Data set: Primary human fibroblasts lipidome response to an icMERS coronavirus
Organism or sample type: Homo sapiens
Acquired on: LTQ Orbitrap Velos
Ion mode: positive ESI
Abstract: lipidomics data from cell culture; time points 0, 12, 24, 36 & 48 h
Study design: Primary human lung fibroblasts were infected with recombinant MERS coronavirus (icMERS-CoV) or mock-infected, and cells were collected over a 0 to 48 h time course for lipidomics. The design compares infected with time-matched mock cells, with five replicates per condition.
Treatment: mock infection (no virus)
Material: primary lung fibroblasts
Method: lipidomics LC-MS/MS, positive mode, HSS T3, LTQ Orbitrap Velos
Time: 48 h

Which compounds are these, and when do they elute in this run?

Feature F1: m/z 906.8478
strong (>30%): 95.0852 [C7H11+] 97.1009 [C7H13+] 109.1010 [C8H13+] 123.1168 [C9H15+] 605.5503 [C39H73O4+] 607.5654 [C39H75O4+] 633.5815 [C41H77O4+]
medium (5-30%): 93.0696 [C7H9+] 107.0854 [C8H11+] 111.1167 [C8H15+] 121.1011 [C9H13+] 135.1169 [C10H15+] 137.1324 [C10H17+] 149.1324 [C11H17+] 151.1481 [C11H19+] 165.1636 [C12H21+] 184.0733 239.2370 [C16H31O+] 247.2423 [C18H31+] 265.2524 [C18H33O+] 267.2682 [C18H35O+] 341.3051 [C21H41O3+] 577.5189 [C37H69O4+] 579.5343 [C37H71O4+] 635.5988 [C41H79O4+]
weak (<5%): 99.0801 111.0804 125.1323 [C9H17+] 153.1269 163.1483 [C12H19+] 249.2578 293.2841 [C20H37O+] 313.2723 339.2882 [C21H39O3+] 551.5007 661.6152
Assignment: triacylglycerol; TG 54:1; C57H108O6; [M+NH4]+. Eluted at 72.9 min.

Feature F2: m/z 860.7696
strong (>30%): 95.0852 [C7H11+] 109.1011 [C8H13+] 121.1011 [C9H13+] 135.1168 [C10H15+] 561.4879 [C36H65O4+] 563.5037 [C36H67O4+] 575.5032 [C37H67O4+] 587.5024 [C38H67O4+] 589.5192 [C38H69O4+]
medium (5-30%): 93.0696 [C7H9+] 97.1009 [C7H13+] 107.0854 [C8H11+] 111.0803 [C7H11O+] 111.1167 [C8H15+] 123.1169 [C9H15+] 137.1325 [C10H17+] 149.1322 [C11H17+] 151.1482 [C11H19+] 163.1486 [C12H19+] 184.0734 219.2107 [C16H27+] 233.2266 [C17H29+] 237.2214 [C16H29O+] 239.2371 [C16H31O+] 251.2372 [C17H31O+] 265.2525 [C18H33O+] 311.2583 [C19H35O3+] 313.2738 [C19H37O3+] 325.2740 [C20H37O3+] 339.2893 [C21H39O3+] 537.4882 [C34H65O4+] 549.4882 [C35H65O4+] 577.5189 [C37H69O4+] 601.5196 [C39H69O4+] 603.5345 [C39H71O4+] 615.5361 [C40H71O4+]
Assignment: Lipid: TG 51:3 (C54H98O6, [M+NH4]+). Sum composition; the individual chains are not resolved. Eluted at 70.6 min.

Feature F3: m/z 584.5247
strong (>30%): 296.3311 [C20H42N+] 426.4309 [C27H56NO2+] 440.4462 [C28H58NO2+] 510.5248 [C33H68NO2+ (C2H2O3 lost)] 524.5391 538.5559
medium (5-30%): 264.2673 [C18H34N+] 270.2780 [C17H36NO+] 284.2953 [C18H38NO+] 300.3229 310.3093 [C20H40NO+] 328.3218 [C20H42NO2+] 352.3954 354.3731 [C23H48NO+] 380.4243 [C26H54N+] 394.4418 [C27H56N+] 408.4553 [C28H58N+] 410.4352 [C27H56NO+] 422.4708 [C29H60N+] 424.4493 [C28H58NO+] 438.4723 452.4833 [C30H62NO+] 454.4627 [C29H60NO2+] 464.5196 [C32H66N+] 466.5011 468.4774 [C30H62NO2+] 478.5354 [C33H68N+] 480.5122 [C32H66NO+] 482.4933 [C31H64NO2+] 492.5507 494.5284 [C33H68NO+ (C2H2O4 lost)] 496.5096 [C32H66NO2+ (C3H4O3 lost)] 506.5686 550.5910 552.5700 566.5817
Assignment: The ion is C35H70NO5+. Likely class: Glycerolipids. (p = 0.99). Eluted at 59.1 min.

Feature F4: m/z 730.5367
strong (>30%): 184.0735 [C5H15NO4P+] 266.2845 [C18H36N+]
medium (5-30%): 589.5195 [C38H69O4+]
weak (<5%): 124.9996 420.2870
Assignment: The ion is C40H77NO8P+. Likely class: Glycerophospholipids. (p = 0.99). Eluted at 55.9 min.

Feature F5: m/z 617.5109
strong (>30%): 617.5109 [C37H70NaO5+ precursor]
medium (5-30%): 95.0853 [C7H11+] 313.2739 [C19H37O3+] 339.2889 [C21H39O3+]
weak (<5%): 93.0691 [C7H9+] 97.1010 [C7H13+] 101.9119 109.1008 [C8H13+] 111.1167 [C8H15+] 121.1006 [C9H13+] 123.1165 [C9H15+] 135.1171 [C10H15+] 137.1333 [C10H17+] 149.1317 [C11H17+] 165.1620 211.7792 257.2495 259.8884 264.2672 265.2710 266.2848 267.2862 335.2565 361.2696 [C21H38NaO3+] 368.3910 443.4210 [C29H56NaO+] 546.4566 586.8538
Assignment: Tentative composition C37H70NaO5+. Eluted at 61.9 min.

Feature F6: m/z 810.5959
strong (>30%): 184.0735 627.5323
medium (5-30%): 146.9820 [C2H5NaO4P+] 605.5513 [C39H73O4+] 628.5364 751.5244 [C41H77NaO8P+ (C3H9N lost)] 752.5301 810.5985 [C44H86NNaO8P+ precursor]
weak (<5%): 124.9999 185.0771 264.2688 467.2542 606.5546 630.6192
Assignment: The ion is C44H86NNaO8P+. Likely class: Glycerophospholipids. (p = 0.95). Eluted at 63.2 min.

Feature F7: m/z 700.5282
strong (>30%): 95.0853 [C7H11+] 266.2845 [C18H36N+] 311.2583 337.2740 [C21H37O3+]
medium (5-30%): 93.0696 [C7H9+] 97.1009 [C7H13+] 107.0854 [C8H11+] 109.1011 [C8H13+] 111.0803 [C7H11O+] 121.1012 [C9H13+] 123.1169 [C9H15+] 135.1170 [C10H15+] 137.1328 [C10H17+] 147.1170 [C11H15+] 149.1326 [C11H17+] 163.1484 [C12H19+] 219.2109 237.2215 264.2685 292.3004 313.2743 [C19H37O3+] 339.2892 364.2606 [C18H39NO4P+] 390.2770
weak (<5%): 91.0540 97.0646 [C6H9O+] 105.0696 [C8H9+] 111.1169 [C8H15+] 119.0855 [C9H11+] 125.0960 [C8H13O+] 133.1010 [C10H13+] 139.1120 161.1326 [C12H17+] 263.2379 [C18H31O+] 284.2945 [C18H38NO+] 362.2463
Assignment: [M+H]+ of C39H74NO7P. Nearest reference: PE O-34:3; the fit is partial. Only the total of carbons and double bonds is known. Eluted at 56.8 min.

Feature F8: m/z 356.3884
strong (>30%): 356.3887 [C23H50NO+ precursor]
medium (5-30%): 338.3785 [C23H48N+ (H2O lost)]
weak (<5%): 339.3821
Assignment: The ion is C23H50NO+. (p = 1.00). Eluted at 72.5 min.
Structure candidates for C23H49NO [M+H]+, most likely first: 18-(pentylamino)octadecan-7-ol, CCCCCCC(O)CCCCCCCCCCCNCCCCC 0.11; 22-(methylamino)docosan-1-ol, CNCCCCCCCCCCCCCCCCCCCCCCO 0.08; not listed 0.81

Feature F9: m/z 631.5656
strong (>30%): 95.0852 [C7H11+] 109.1010 [C8H13+] 631.5646 [C41H75O4+ precursor]
medium (5-30%): 93.0695 [C7H9+] 97.1008 [C7H13+] 107.0853 [C8H11+] 111.1167 [C8H15+] 121.1010 [C9H13+] 123.1167 [C9H15+] 135.1168 [C10H15+] 137.1324 [C10H17+] 267.2681 [C18H35O+] 291.2682 [C20H35O+]
weak (<5%): 91.0539 [C7H7+] 99.0801 105.0697 [C8H9+] 113.0958 [C7H13O+] 119.0854 [C9H11+] 125.0960 125.1325 133.1010 [C10H13+] 139.1116 [C9H15O+] 147.1167 [C11H15+] 149.1323 [C11H17+] 151.1480 [C11H19+] 161.1324 [C12H17+] 163.1479 [C12H19+] 165.1638 [C12H21+] 175.1480 [C13H19+] 177.1641 [C13H21+] 179.1798 189.1636 [C14H21+] 191.1791 [C14H23+] 249.2579 [C18H33+] 273.2578 [C20H33+] 341.3045
Assignment: Tentative composition C41H75O4+. Eluted at 53.9 min.

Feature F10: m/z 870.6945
strong (>30%): 184.0743
medium (5-30%): 492.4292 504.5193 785.5909 [C44H84NO8P+•] 810.9202 811.9025 812.7775 852.9625 853.9670
weak (<5%): 269.1697 529.5632 535.5700 547.4348 562.6983 563.6305 569.7065 606.6300 625.6006 630.1168 669.6568 688.5504 713.0388 769.8226 780.2855 783.9503 787.1393 797.0577 816.9413 824.9860 826.5432 832.2369 833.3429 834.7912 835.5888 838.8178 843.8560
Assignment: phosphatidylcholine; PC 42:2; C50H96NO8P; [M+H]+. Sum composition; the individual chains are not resolved. Eluted at 87.9 min.

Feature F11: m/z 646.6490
strong (>30%): 264.2680 [C18H34N+] 628.7208
medium (5-30%): 278.3030 282.2859 616.7551
weak (<5%): 250.2470 252.2819
Assignment: [M+H-H2O]+ of Cer 18:1;O2/25:0, C43H85NO3 (rule-based lipid annotation). Eluted at 66.8 min.

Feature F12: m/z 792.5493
strong (>30%): 184.0733 [C5H15NO4P+]
medium (5-30%): 607.5574 651.5341 [C43H71O4+]
weak (<5%): 93.0695 95.0852 97.1009 107.0853 109.1010 119.0856 121.1011 124.9997 131.0853 135.1169 264.2687 265.2527 339.2898 356.2949 605.5503 606.5546
Assignment: Level 4: C45H79NO8P+. Eluted at 55.2 min.

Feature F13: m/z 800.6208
strong (>30%): 184.0734 [C5H15NO4P+] 659.5972 [C43H79O4+]
medium (5-30%): 185.0769
weak (<5%): 124.9998 265.2527 321.3150
Assignment: The ion is C45H87NO8P+. Likely class: Glycerophospholipids. (p = 1.00). Eluted at 63.1 min.

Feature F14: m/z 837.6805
strong (>30%): 654.6161 778.6082 [C44H86NNaO6P+ (C3H9N lost)]
medium (5-30%): 146.9820 [C2H5NaO4P+] 184.0737 655.6205 779.6141
weak (<5%): 614.6237 632.6353 837.6840 [C47H95N2NaO6P+ precursor]
Assignment: C47H95N2NaO6P+; most likely C47H95N2O6P as [M+Na]+. No structure assigned. Likely class: Sphingolipids. (p = 0.99). Eluted at 69.5 min.

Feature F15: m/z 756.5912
strong (>30%): 184.0735 [C5H15NO4P+] 294.3156 [C20H40N+] 365.3051 [C23H41O3+]
medium (5-30%): 95.0853 [C7H11+] 97.1010 [C7H13+] 107.0854 [C8H11+] 109.1011 [C8H13+] 121.1012 [C9H13+] 123.1169 [C9H15+] 124.9998 [C2H6O4P+] 133.1011 [C10H13+] 135.1171 [C10H15+] 146.9819 266.2845 [C18H36N+] 337.2739 [C21H37O3+] 367.3210 [C23H43O3+] 392.2925 [C20H43NO4P+] 393.3362 [C25H45O3+]
weak (<5%): 91.0538 93.0697 [C7H9+] 97.0645 105.0698 [C8H9+] 111.1166 119.0856 [C9H11+] 137.1322 147.1170 [C11H15+] 149.1324 161.1327 [C12H17+] 175.1486 291.2693 292.2990 312.3257 322.3460 339.2879 364.2611 [C18H39NO4P+] 551.4963
Assignment: The ion is C43H83NO7P+. Likely class: Glycerophospholipids. (p = 1.00). Eluted at 62.8 min.

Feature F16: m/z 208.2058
strong (>30%): 208.2059 [C14H26N+ precursor]
weak (<5%): 166.1593 [C11H20N+ (C3H6 lost)] 206.1909
Assignment: The ion is C14H26N+. (p = 1.00). Eluted at 76.6 min.

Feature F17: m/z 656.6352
strong (>30%): 262.2531 [C18H32N+] 264.2684 [C18H34N+]
medium (5-30%): 250.2532 [C17H32N+] 252.2687 [C17H34N+] 280.2634 [C18H34NO+] 282.2792 [C18H36NO+]
weak (<5%): 93.0696 95.0853 109.1010 121.1012 135.1170 290.2842 292.3000 638.6242
Assignment: [M+H-H2O]+ of Cer 44:3;O2, C44H83NO3 (rule-based lipid annotation). Eluted at 64.5 min.

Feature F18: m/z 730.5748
strong (>30%): 339.2894 [C21H39O3+]
medium (5-30%): 184.0735 [C5H15NO4P+] 294.3156 [C20H40N+] 367.3210 [C23H43O3+] 392.2925 [C20H43NO4P+]
weak (<5%): 95.0853 97.1010 109.1011 111.1168 121.1011 135.1170 149.1326 247.2422 265.2528 312.3262 364.2613
Assignment: The ion is C41H81NO7P+. (p = 0.99). Eluted at 61.7 min.
